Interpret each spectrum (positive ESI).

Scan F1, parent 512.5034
(60.0444; 19.2)
(67.0543; 13.6)
(69.0699; 9.2)
(81.0699; 13.0)
(95.0855; 15.0) = C7H11+
(228.2322; 18.4) = C14H30NO+
(266.2842; 12.7) = C18H36N+
(284.2948; 21.2) = C18H38NO+
(494.4928; 100.0) = C32H64NO2+ loss of H2O
(512.5036; 16.3) = C32H66NO3+ precursor
Level 3: C32H65NO3 | [M+H]+ | Cer 32:0;O2 or isomer. Sum composition; the individual chains are not resolved. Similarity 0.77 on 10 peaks.

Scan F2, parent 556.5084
(60.0444; 31.8) = C2H6NO+
(81.0699; 22.4) = C6H9+
(93.0699; 36.0) = C7H9+
(95.0855; 20.9) = C7H11+
(105.0699; 23.6) = C8H9+
(107.0855; 21.5) = C8H11+
(255.2108; 28.0) = C19H27+
(272.2373; 21.7) = C19H30N+
(273.2210; 34.2) = C19H29O+
(556.5088; 100.0) = C37H66NO2+ precursor
Ion formula probably C37H66NO2+. Estimated probability 0.55.

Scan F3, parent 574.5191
(67.0542; 52.6) = C5H7+
(81.0699; 58.3) = C6H9+
(93.0699; 100.0) = C7H9+
(105.0698; 51.1) = C8H9+
(107.0855; 59.6) = C8H11+
(255.2104; 73.1) = C19H27+
(272.2376; 84.2) = C19H30N+
(273.2210; 91.0) = C19H29O+
(284.2940; 49.6) = C18H38NO+
(556.5096; 84.2) = C37H66NO2+ loss of H2O
C37H68NO3+; most likely C37H67NO3 as [M+H]+. No structure assigned. Estimated probability 0.78.
Candidates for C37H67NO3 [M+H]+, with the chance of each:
CCCCCCCCCCCCCCCCCC(=O)NC(CO)(CO)CCc1ccc(CCCCCCCC)cc1 (0.47)
something else (0.53)

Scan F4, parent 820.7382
(95.0855; 9.0) = C7H11+
(97.1012; 3.4)
(109.1012; 4.4) = C8H13+
(121.1012; 3.2)
(135.1168; 2.5)
(521.4561; 100.0) = C33H61O4+
(522.4593; 6.3)
(603.5341; 37.9) = C39H71O4+
(604.5381; 2.8)
(820.7383; 53.8) = C51H98NO6+ precursor
triacylglycerol; TG 48:2; C51H94O6; [M+NH4]+.

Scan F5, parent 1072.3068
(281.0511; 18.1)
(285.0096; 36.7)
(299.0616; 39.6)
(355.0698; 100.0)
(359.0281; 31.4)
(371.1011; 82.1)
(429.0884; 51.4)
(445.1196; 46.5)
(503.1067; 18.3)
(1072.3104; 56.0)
No annotation.

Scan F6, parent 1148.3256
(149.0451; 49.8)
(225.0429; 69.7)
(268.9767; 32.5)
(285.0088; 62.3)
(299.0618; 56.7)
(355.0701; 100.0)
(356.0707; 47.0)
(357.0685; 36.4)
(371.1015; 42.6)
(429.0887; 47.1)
No confident match or formula.

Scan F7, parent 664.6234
(284.2949; 9.9) = C18H38NO+
(628.6023; 7.9) = C42H78NO2+ loss of 2 H2O
(646.4665; 9.3)
(646.6119; 100.0) = C42H80NO3+ loss of H2O
(647.6136; 9.4)
(664.6217; 91.7) = C42H82NO4+ precursor
The ion is C42H82NO4+. Estimated probability 0.98.

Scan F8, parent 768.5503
(120.9661; 37.8)
(164.0083; 47.0) = C2H8NNaO4P+
(725.5074; 39.6) = C39H75NaO8P+ loss of C2H5N
(768.5507; 100.0) = C41H80NNaO8P+ precursor
[M+Na]+ of PE 36:1, C41H80NO8P. Estimated probability 0.95.

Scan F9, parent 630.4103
(71.0856; 19.8) = C5H11+
(81.0699; 13.5) = C6H9+
(85.1011; 11.4) = C6H13+
(95.0854; 24.9) = C7H11+
(120.9661; 65.2)
(164.0083; 98.5) = C2H8NNaO4P+
(467.4089; 26.3) = C29H55O4+
(489.3911; 37.4) = C29H54NaO4+
(587.3677; 67.7) = C29H57NaO8P+ loss of C2H5N
(630.4095; 100.0) = C31H62NNaO8P+ precursor
C31H62NNaO8P+; most likely C31H62NO8P as [M+Na]+. No structure assigned. Estimated probability 0.96.

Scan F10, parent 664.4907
(95.0855; 5.3) = C7H11+
(495.4402; 5.5) = C31H59O4+
(496.2695; 4.2)
(523.4719; 100.0) = C33H63O4+
(524.4745; 7.3)
(552.3328; 4.2)
(608.3947; 8.1)
[M+H]+ of PE 30:0, C35H70NO8P (rule-based lipid annotation).

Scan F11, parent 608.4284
(67.0543; 6.1) = C5H7+
(69.0698; 3.3)
(71.0855; 11.0) = C5H11+
(81.0698; 6.4) = C6H9+
(85.1012; 7.6) = C6H13+
(95.0855; 13.3) = C7H11+
(109.1011; 5.8) = C8H13+
(226.2164; 4.3) = C14H28NO+
(467.4094; 100.0) = C29H55O4+
(468.4139; 5.8)
phosphatidylethanolamine; PE 26:0; C31H62NO8P; [M+H]+. Only the total of carbons and double bonds is known.

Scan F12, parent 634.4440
(81.0698; 3.7)
(83.0855; 3.7)
(95.0854; 5.4) = C7H11+
(493.4246; 100.0) = C31H57O4+
(494.4277; 6.6)
(634.4440; 22.7) = C33H65NO8P+ precursor
phosphatidylethanolamine; PE 28:1; C33H64NO8P; [M+H]+.

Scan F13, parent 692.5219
(81.0698; 4.1) = C6H9+
(85.1012; 5.1) = C6H13+
(95.0855; 7.7) = C7H11+
(109.1012; 4.8) = C8H13+
(170.0577; 24.2) = C4H13NO4P+
(184.0729; 4.6)
(523.4718; 100.0) = C33H63O4+
(524.4752; 5.8)
(551.5017; 50.2)
(692.5216; 60.4) = C37H75NO8P+ precursor
Lipid: PE 32:0 (C37H74NO8P, [M+H]+).
